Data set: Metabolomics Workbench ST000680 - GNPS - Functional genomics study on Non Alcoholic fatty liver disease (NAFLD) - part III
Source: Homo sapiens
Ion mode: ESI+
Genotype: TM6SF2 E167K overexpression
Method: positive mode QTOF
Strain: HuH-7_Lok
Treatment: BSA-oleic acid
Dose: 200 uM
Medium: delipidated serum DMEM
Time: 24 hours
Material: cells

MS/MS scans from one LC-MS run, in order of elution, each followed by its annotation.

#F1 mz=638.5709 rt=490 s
m/z:265.2530 | height:32
m/z:313.2744 | height:67 | ann:C19H37O3+
m/z:339.2892 | height:621 | ann:C21H39O3+
m/z:341.3057 | height:40
m/z:365.3058 | height:35
m/z:603.5335 | height:1000 | ann:C39H71O4+ loss of H2O + NH3
m/z:621.5472 | height:90 | ann:C39H73O5+ loss of NH3
m/z:638.5710 | height:155 | ann:C39H76NO5+ precursor
ID: DG 18:1_18:1, C39H72O5, [M+NH4]+; diacylglycerol by its class-specific fragments.

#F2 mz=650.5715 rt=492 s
m/z:191.1761 | height:30
m/z:257.2246 | height:56 | ann:C19H29+
m/z:271.2420 | height:44 | ann:C20H31+
m/z:275.2371 | height:89 | ann:C19H31O+
m/z:289.2508 | height:84 | ann:C20H33O+
m/z:327.2878 | height:417 | ann:C20H39O3+
m/z:339.2893 | height:16
m/z:341.3047 | height:678 | ann:C21H41O3+
m/z:349.2747 | height:122 | ann:C22H37O3+
m/z:363.2909 | height:88 | ann:C23H39O3+
m/z:615.5326 | height:517 | ann:C40H71O4+ loss of H2O + NH3
m/z:632.5691 | height:60
m/z:632.6212 | height:49
m/z:633.5408 | height:226 | ann:C40H73O5+ loss of NH3
m/z:650.5692 | height:1000 | ann:C40H76NO5+ precursor
ID: diacylglycerol; DG 37:3; C40H72O5; [M+NH4]+. Only the total of carbons and double bonds is known.

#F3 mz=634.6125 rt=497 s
m/z:236.2356 | height:23
m/z:238.2528 | height:33
m/z:250.2527 | height:344 | ann:C17H32N+
m/z:262.2535 | height:20
m/z:264.2689 | height:26
m/z:268.2635 | height:54 | ann:C17H34NO+
m/z:586.5888 | height:29
m/z:598.5921 | height:105 | ann:C41H76NO+ loss of 2 H2O
m/z:616.6019 | height:1000 | ann:C41H78NO2+ loss of H2O
m/z:634.6092 | height:316 | ann:C41H80NO3+ precursor
ID: Likely formula C41H79NO3 ([M+H]+, ion C41H80NO3+).

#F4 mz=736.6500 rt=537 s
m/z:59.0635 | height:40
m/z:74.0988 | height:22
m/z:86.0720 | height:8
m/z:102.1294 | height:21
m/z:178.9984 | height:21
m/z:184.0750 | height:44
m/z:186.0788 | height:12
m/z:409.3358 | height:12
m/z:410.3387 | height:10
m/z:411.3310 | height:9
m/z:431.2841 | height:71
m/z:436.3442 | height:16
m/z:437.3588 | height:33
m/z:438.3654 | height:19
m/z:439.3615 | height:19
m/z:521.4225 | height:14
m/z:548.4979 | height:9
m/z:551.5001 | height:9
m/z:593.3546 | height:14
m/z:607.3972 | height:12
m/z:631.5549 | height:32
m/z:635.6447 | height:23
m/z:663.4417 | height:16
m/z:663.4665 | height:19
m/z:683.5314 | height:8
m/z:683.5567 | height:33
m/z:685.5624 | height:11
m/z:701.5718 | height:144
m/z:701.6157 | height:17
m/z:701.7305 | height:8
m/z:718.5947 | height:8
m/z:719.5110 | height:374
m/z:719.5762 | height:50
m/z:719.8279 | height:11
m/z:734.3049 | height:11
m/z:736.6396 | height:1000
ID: Unassigned.

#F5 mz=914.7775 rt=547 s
m/z:339.2906 | height:26
m/z:573.4874 | height:181 | ann:C37H65O4+
m/z:575.5002 | height:86 | ann:C37H67O4+
m/z:597.4878 | height:85 | ann:C39H65O4+
m/z:599.5018 | height:57 | ann:C39H67O4+
m/z:601.5157 | height:69 | ann:C39H69O4+
m/z:603.5413 | height:40
m/z:615.4949 | height:36
m/z:625.5176 | height:57 | ann:C41H69O4+
m/z:627.5261 | height:50
m/z:861.7269 | height:53 | ann:C57H97O5+ loss of 2 H2O + NH3
m/z:879.7407 | height:965 | ann:C57H99O6+ loss of H2O + NH3
m/z:897.7525 | height:60 | ann:C57H101O7+ loss of NH3
m/z:914.7746 | height:1000 | ann:C57H104NO7+ precursor
ID: Best ion formula, uncertain: C57H104NO7+.

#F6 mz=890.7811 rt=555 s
m/z:339.2886 | height:50 | ann:C21H39O3+
m/z:499.4492 | height:22
m/z:549.4852 | height:31
m/z:573.4866 | height:497 | ann:C37H65O4+
m/z:575.5021 | height:156 | ann:C37H67O4+
m/z:591.4962 | height:123 | ann:C37H67O5+
m/z:601.5176 | height:164 | ann:C39H69O4+
m/z:603.5323 | height:379 | ann:C39H71O4+
m/z:619.5251 | height:31
m/z:837.7315 | height:120 | ann:C55H97O5+ loss of 2 H2O + NH3
m/z:855.7401 | height:1000 | ann:C55H99O6+ loss of H2O + NH3
m/z:873.7494 | height:55 | ann:C55H101O7+ loss of NH3
m/z:890.7772 | height:410 | ann:C55H104NO7+ precursor
ID: Best ion formula, uncertain: C55H104NO7+.

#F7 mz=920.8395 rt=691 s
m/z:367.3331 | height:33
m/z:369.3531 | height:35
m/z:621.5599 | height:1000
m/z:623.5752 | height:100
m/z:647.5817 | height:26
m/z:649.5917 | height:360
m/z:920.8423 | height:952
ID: Not annotated.

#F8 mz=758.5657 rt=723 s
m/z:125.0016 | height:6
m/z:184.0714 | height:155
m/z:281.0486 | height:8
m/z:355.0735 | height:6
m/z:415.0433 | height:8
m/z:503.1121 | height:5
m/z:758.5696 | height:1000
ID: [M+H]+ of PC 34:2, C42H80NO8P (rule-based lipid annotation).
